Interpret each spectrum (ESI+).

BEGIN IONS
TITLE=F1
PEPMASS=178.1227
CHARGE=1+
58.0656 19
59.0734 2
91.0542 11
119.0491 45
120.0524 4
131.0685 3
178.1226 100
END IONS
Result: Ion formula C11H16NO+; adduct and structure open. It comes off at 163 s.
Chance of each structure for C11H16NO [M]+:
(3-formylphenyl)methyl-trimethylazanium, C[N+](C)(C)Cc1cccc(C=O)c1 (0.34)
(2-formylphenyl)methyl-trimethylazanium, C[N+](C)(C)Cc1ccccc1C=O (0.27)
trimethyl(phenacyl)azanium, C[N+](C)(C)CC(=O)c1ccccc1 (0.16)
(4-formylphenyl)methyl-trimethylazanium, C[N+](C)(C)Cc1ccc(C=O)cc1 (0.04)
other (0.19)
Peak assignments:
58.0656 C3H8N+
91.0542 C7H7+ loss of C4H9NO
119.0491 C8H7O+ loss of C3H9N
178.1226 C11H16NO+ precursor

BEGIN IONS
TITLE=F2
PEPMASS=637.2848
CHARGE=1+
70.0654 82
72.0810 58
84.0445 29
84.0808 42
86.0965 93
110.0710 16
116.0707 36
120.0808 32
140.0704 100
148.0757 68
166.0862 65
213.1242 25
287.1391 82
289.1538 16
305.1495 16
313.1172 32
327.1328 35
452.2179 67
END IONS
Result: Likely formula C33H40N4O9 ([M+H]+, ion C33H41N4O9+). Likely class: Tetrapyrroles and derivatives. It comes off at 167 s.
Peak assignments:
70.0654 C4H8N+
72.0810 C4H10N+
84.0445 C4H6NO+
84.0808 C5H10N+
86.0965 C5H12N+
110.0710 C5H8N3+
116.0707 C5H10NO2+
120.0808 C8H10N+
140.0704 C7H10NO2+
148.0757 C9H10NO+
166.0862 C9H12NO2+
213.1242 C10H17N2O3+
287.1391 C16H19N2O3+
289.1538 C16H21N2O3+
305.1495 C16H21N2O4+
313.1172 C17H17N2O4+
327.1328 C18H19N2O4+
452.2179 C25H30N3O5+

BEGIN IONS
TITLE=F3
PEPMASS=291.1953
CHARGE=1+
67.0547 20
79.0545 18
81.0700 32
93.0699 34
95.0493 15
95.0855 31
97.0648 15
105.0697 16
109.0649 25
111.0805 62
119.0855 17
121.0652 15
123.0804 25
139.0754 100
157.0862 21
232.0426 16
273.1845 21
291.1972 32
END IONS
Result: Level 4: C18H27O3+. It comes off at 168 s.
Peak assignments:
67.0547 C5H7+
79.0545 C6H7+
81.0700 C6H9+
93.0699 C7H9+
95.0493 C6H7O+
95.0855 C7H11+
97.0648 C6H9O+
105.0697 C8H9+
109.0649 C7H9O+
111.0805 C7H11O+
119.0855 C9H11+
121.0652 C8H9O+
123.0804 C8H11O+
139.0754 C8H11O2+
157.0862 C8H13O3+
273.1845 C18H25O2+ loss of H2O
291.1972 C18H27O3+ precursor

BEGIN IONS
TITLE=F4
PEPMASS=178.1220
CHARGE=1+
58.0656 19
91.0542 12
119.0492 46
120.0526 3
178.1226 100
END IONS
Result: Ion formula C11H16NO+; adduct and structure open. It comes off at 174 s.
Chance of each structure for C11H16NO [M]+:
(3-formylphenyl)methyl-trimethylazanium, C[N+](C)(C)Cc1cccc(C=O)c1 (0.34)
(2-formylphenyl)methyl-trimethylazanium, C[N+](C)(C)Cc1ccccc1C=O (0.27)
trimethyl(phenacyl)azanium, C[N+](C)(C)CC(=O)c1ccccc1 (0.16)
(4-formylphenyl)methyl-trimethylazanium, C[N+](C)(C)Cc1ccc(C=O)cc1 (0.04)
other (0.19)
Peak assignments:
58.0656 C3H8N+
91.0542 C7H7+ loss of C4H9NO
119.0492 C8H7O+ loss of C3H9N
178.1226 C11H16NO+ precursor

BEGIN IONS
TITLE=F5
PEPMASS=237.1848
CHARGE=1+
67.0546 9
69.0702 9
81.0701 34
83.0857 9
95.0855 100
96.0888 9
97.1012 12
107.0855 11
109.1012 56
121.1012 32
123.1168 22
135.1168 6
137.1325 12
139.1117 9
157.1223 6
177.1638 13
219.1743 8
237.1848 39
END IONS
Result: Likely formula C15H24O2 ([M+H]+, ion C15H25O2+). It comes off at 176 s.
Peak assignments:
67.0546 C5H7+
69.0702 C5H9+
81.0701 C6H9+
83.0857 C6H11+
95.0855 C7H11+
97.1012 C7H13+
107.0855 C8H11+
109.1012 C8H13+
123.1168 C9H15+
135.1168 C10H15+
137.1325 C10H17+
139.1117 C9H15O+ loss of C6H10O
157.1223 C9H17O2+ loss of C6H8
177.1638 C13H21+ loss of C2H4O2
219.1743 C15H23O+ loss of H2O
237.1848 C15H25O2+ precursor

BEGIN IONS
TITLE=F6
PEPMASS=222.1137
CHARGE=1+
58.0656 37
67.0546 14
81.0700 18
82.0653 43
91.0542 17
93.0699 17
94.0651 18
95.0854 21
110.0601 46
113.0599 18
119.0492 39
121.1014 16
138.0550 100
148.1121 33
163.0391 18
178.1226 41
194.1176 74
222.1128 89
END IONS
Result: Ion formula C12H16NO3+; adduct and structure open. It comes off at 182 s.
Peak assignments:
58.0656 C3H8N+
67.0546 C5H7+
81.0700 C6H9+
82.0653 C5H8N+
91.0542 C7H7+
93.0699 C7H9+
94.0651 C6H8N+
95.0854 C7H11+
110.0601 C6H8NO+
113.0599 C6H9O2+
119.0492 C8H7O+
138.0550 C7H8NO2+ loss of C5H8O
148.1121 C10H14N+ loss of C2H2O3
163.0391 C9H7O3+ loss of C3H9N
178.1226 C11H16NO+ loss of CO2
194.1176 C11H16NO2+ loss of CO
222.1128 C12H16NO3+ precursor

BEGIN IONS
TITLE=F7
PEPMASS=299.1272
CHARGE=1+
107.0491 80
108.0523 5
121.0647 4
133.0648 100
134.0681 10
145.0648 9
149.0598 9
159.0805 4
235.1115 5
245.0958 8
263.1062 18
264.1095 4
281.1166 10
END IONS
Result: [M+H]+ of Enterolactone (C18H18O4); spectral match. O=C1OCC(Cc2cccc(O)c2)C1Cc1cccc(O)c1 Stereochemistry is not determined. It comes off at 183 s.
Peak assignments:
107.0491 C7H7O+
121.0647 C8H9O+
133.0648 C9H9O+
145.0648 C10H9O+
149.0598 C9H9O2+
159.0805 C11H11O+
235.1115 C17H15O+ loss of CH2O2 + H2O
245.0958 C18H13O+ loss of 3 H2O
263.1062 C18H15O2+ loss of 2 H2O
281.1166 C18H17O3+ loss of H2O

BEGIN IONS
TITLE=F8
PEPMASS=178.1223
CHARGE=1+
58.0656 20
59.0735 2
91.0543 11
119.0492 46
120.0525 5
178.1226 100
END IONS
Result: Ion formula C11H16NO+; adduct and structure open. It comes off at 184 s.
Chance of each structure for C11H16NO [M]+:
(3-formylphenyl)methyl-trimethylazanium, C[N+](C)(C)Cc1cccc(C=O)c1 (0.18)
(2-formylphenyl)methyl-trimethylazanium, C[N+](C)(C)Cc1ccccc1C=O (0.18)
trimethyl(phenacyl)azanium, C[N+](C)(C)CC(=O)c1ccccc1 (0.16)
(4-formylphenyl)methyl-trimethylazanium, C[N+](C)(C)Cc1ccc(C=O)cc1 (0.04)
other (0.44)
Peak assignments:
58.0656 C3H8N+
91.0543 C7H7+ loss of C4H9NO
119.0492 C8H7O+ loss of C3H9N
178.1226 C11H16NO+ precursor

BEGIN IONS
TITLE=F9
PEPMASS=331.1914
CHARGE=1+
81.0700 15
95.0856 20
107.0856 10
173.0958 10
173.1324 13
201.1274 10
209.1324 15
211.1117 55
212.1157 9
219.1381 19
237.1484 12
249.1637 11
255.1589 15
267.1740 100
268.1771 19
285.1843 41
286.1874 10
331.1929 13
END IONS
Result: Ion formula C20H27O4+; adduct and structure open. It comes off at 193 s.
Peak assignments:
81.0700 C6H9+
95.0856 C7H11+
107.0856 C8H11+
173.0958 C12H13O+
173.1324 C13H17+
201.1274 C14H17O+
209.1324 C16H17+
211.1117 C15H15O+
219.1381 C14H19O2+
237.1484 C14H21O3+ loss of C6H6O
249.1637 C19H21+ loss of CH6O4
255.1589 C14H23O4+ loss of C6H4
267.1740 C19H23O+ loss of CH2O2 + H2O
285.1843 C19H25O2+ loss of CH2O2
331.1929 C20H27O4+ precursor

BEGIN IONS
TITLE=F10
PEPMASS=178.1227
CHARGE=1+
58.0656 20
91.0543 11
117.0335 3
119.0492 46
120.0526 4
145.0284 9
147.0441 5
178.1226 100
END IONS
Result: Ion formula C11H16NO+; adduct and structure open. It comes off at 207 s.
Chance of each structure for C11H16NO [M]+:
(2-formylphenyl)methyl-trimethylazanium, C[N+](C)(C)Cc1ccccc1C=O (0.16)
trimethyl(phenacyl)azanium, C[N+](C)(C)CC(=O)c1ccccc1 (0.09)
(3-formylphenyl)methyl-trimethylazanium, C[N+](C)(C)Cc1cccc(C=O)c1 (0.06)
other (0.69)
Peak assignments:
58.0656 C3H8N+
91.0543 C7H7+ loss of C4H9NO
119.0492 C8H7O+ loss of C3H9N
178.1226 C11H16NO+ precursor

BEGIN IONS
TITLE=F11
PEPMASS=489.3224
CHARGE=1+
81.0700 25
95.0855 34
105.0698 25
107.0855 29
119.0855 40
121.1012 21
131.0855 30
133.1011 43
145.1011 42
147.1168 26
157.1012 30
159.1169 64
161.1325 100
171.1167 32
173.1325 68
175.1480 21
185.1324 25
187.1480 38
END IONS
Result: Level 3: related to the [M+H]+ ion of 11-Anhydro-16-oxoalisol A, CC(CC(O)C(O)C(C)(C)O)C1=C2C=CC3C4(C)CCC(=O)C(C)(C)C4CCC3(C)C2(C)CC1=O, with +O -CH2 (+1.9793 Da). Likely C29H44O6, observed as [M+H]+. The link is tentative. It comes off at 212 s.
Peak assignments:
81.0700 C6H9+
95.0855 C7H11+
105.0698 C8H9+
107.0855 C8H11+
119.0855 C9H11+
131.0855 C10H11+
145.1011 C11H13+
147.1168 C11H15+
157.1012 C12H13+
159.1169 C12H15+
161.1325 C12H17+
171.1167 C13H15+
173.1325 C13H17+
185.1324 C14H17+
187.1480 C14H19+

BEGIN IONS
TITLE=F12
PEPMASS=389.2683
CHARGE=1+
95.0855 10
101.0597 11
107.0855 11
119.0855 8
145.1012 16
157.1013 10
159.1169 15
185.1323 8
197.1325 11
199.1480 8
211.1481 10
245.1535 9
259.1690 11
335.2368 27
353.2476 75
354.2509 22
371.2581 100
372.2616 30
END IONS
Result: Ion formula C24H37O4+; adduct and structure open. It comes off at 217 s.
Peak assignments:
95.0855 C7H11+
101.0597 C5H9O2+
107.0855 C8H11+
119.0855 C9H11+
145.1012 C11H13+
157.1013 C12H13+
159.1169 C12H15+
185.1323 C14H17+
197.1325 C15H17+
199.1480 C15H19+
211.1481 C16H19+
245.1535 C16H21O2+
259.1690 C17H23O2+
335.2368 C24H31O+ loss of 3 H2O
353.2476 C24H33O2+ loss of 2 H2O
371.2581 C24H35O3+ loss of H2O

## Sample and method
Organism or sample type: Mus musculus
Acquired on: Q Exactive
Preparation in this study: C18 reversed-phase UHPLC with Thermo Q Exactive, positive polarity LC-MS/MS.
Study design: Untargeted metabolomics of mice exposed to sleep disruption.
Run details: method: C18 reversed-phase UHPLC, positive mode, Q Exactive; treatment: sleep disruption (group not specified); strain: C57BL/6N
Title: ONR MouseStudy
Accession: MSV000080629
